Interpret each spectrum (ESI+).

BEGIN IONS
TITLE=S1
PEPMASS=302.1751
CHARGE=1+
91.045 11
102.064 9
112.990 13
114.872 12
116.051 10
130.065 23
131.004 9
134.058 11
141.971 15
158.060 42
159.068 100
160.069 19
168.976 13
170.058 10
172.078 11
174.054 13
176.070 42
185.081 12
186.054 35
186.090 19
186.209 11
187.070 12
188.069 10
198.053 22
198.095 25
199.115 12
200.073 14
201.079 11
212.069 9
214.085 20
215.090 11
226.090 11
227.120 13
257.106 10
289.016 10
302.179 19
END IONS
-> Main product ions: 176.070 C10H10NO2+, 158.060 C10H8NO+. The ion is C18H24NO3+. Eluted at 5.6 min.

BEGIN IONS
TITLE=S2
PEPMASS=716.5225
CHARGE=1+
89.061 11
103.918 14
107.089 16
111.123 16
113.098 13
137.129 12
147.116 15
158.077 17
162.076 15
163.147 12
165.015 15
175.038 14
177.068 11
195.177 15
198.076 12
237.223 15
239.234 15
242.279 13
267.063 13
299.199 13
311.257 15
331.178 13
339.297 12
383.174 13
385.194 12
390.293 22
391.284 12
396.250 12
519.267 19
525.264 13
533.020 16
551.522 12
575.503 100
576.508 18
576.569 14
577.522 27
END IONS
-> Fragments: 575.503 C37H67O4+, 147.116 C11H15+. PE 34:2, C39H74NO8P, [M+H]+; phosphatidylethanolamine by its class-specific fragments. Only the total of carbons and double bonds is known. Eluted at 8.4 min.

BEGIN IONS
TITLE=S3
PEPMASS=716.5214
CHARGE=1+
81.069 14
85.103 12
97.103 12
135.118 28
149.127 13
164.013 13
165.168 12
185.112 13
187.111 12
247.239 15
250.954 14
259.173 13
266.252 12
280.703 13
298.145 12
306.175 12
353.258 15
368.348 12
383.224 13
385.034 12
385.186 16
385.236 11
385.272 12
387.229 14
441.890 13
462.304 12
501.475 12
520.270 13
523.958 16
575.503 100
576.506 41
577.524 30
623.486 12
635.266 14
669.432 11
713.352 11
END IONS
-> Fragment formulas: 575.503 C37H67O4+, 247.239 C18H31+, 187.111 C13H15O+, 81.069 C6H9+. Level 3: PE 34:2 | C39H74NO8P | [M+H]+. Eluted at 8.5 min.

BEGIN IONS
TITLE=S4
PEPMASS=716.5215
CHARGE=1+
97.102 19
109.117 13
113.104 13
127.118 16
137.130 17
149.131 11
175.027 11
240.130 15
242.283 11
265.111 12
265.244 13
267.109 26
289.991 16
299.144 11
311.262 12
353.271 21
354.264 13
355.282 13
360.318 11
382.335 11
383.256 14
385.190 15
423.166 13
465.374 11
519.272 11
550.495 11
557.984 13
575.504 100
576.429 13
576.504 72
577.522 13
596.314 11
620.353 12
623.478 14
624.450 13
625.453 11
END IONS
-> Peaks explained: 575.504 C37H67O4+, 97.102 C7H13+. Lipid: PE 34:2 (C39H74NO8P, [M+H]+). Only the total of carbons and double bonds is known. Eluted at 8.5 min.

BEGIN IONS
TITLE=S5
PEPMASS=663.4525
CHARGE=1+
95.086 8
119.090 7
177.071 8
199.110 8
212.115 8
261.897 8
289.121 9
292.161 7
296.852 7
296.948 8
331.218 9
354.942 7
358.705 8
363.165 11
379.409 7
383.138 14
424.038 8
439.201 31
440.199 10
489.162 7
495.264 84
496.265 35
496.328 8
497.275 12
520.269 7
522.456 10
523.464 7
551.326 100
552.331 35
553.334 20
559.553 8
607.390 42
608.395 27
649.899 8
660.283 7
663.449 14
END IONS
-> Fragments: 551.326 C34H48O4P+, 495.264 C30H40O4P+. Level 3: C42H63O4P | [M+H]+ | Tris(2,4-di-tert-butylphenyl)phosphate or isomer | C(C)(C)(C)c1ccc(OP(=O)(Oc2ccc(C(C)(C)C)cc2C(C)(C)C)Oc2ccc(C(C)(C)C)cc2C(C)(C)C)c(C(C)(C)C)c1. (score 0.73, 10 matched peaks). Eluted at 8.7 min.

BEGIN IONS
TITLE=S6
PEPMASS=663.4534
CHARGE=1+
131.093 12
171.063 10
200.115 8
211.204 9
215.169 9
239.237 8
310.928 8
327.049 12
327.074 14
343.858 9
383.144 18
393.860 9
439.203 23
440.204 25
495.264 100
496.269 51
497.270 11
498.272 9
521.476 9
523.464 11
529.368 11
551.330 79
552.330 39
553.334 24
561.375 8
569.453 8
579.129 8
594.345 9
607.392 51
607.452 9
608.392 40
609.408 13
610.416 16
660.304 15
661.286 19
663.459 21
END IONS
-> Fragment formulas: 607.392 C38H56O4P+, 551.330 C34H48O4P+, 495.264 C30H40O4P+. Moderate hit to Tris(2,4-di-tert-butylphenyl)phosphate, CC(C)(C)c1ccc(OP(=O)(Oc2ccc(C(C)(C)C)cc2C(C)(C)C)Oc2ccc(C(C)(C)C)cc2C(C)(C)C)c(C(C)(C)C)c1; C42H63O4P as [M+H]+. The formula is firmer than the structure. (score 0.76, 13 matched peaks). Eluted at 8.7 min.

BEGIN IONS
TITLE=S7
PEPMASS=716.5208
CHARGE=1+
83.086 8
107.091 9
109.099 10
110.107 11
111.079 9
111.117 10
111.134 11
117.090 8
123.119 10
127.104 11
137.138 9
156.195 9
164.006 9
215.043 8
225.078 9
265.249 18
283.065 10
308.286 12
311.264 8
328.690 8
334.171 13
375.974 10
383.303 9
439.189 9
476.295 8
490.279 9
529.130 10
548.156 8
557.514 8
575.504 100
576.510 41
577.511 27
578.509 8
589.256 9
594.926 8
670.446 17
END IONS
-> Main product ions: 575.504 C37H67O4+, 111.117 C8H15+. PE 34:2, C39H74NO8P, [M+H]+; phosphatidylethanolamine by its class-specific fragments. Only the total of carbons and double bonds is known. Eluted at 9.0 min.

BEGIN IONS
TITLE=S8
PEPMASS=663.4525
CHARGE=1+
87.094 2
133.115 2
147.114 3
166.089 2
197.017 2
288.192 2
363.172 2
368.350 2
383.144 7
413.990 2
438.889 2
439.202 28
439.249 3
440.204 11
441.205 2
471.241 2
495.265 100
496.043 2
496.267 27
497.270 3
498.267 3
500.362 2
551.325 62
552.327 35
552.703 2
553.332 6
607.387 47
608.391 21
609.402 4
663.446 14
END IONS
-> [M+H]+, C42H63O4P, CC(C)(C)c1ccc(OP(=O)(Oc2ccc(C(C)(C)C)cc2C(C)(C)C)Oc2ccc(C(C)(C)C)cc2C(C)(C)C)c(C(C)(C)C)c1, Tris(2,4-di-tert-butylphenyl)phosphate [level 2] A positional isomer or stereoisomer could give the same spectrum. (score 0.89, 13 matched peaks). Eluted at 9.5 min.

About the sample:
Source given for the study: Homo sapiens
MS platform: maXis
Preparation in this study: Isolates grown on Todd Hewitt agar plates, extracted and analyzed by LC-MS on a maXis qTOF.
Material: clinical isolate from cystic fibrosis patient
Medium: Todd Hewitt agar
Title: CF Strains Todd Hewitt Agar
Keywords: Cystic fibrosis, bacterial isolates
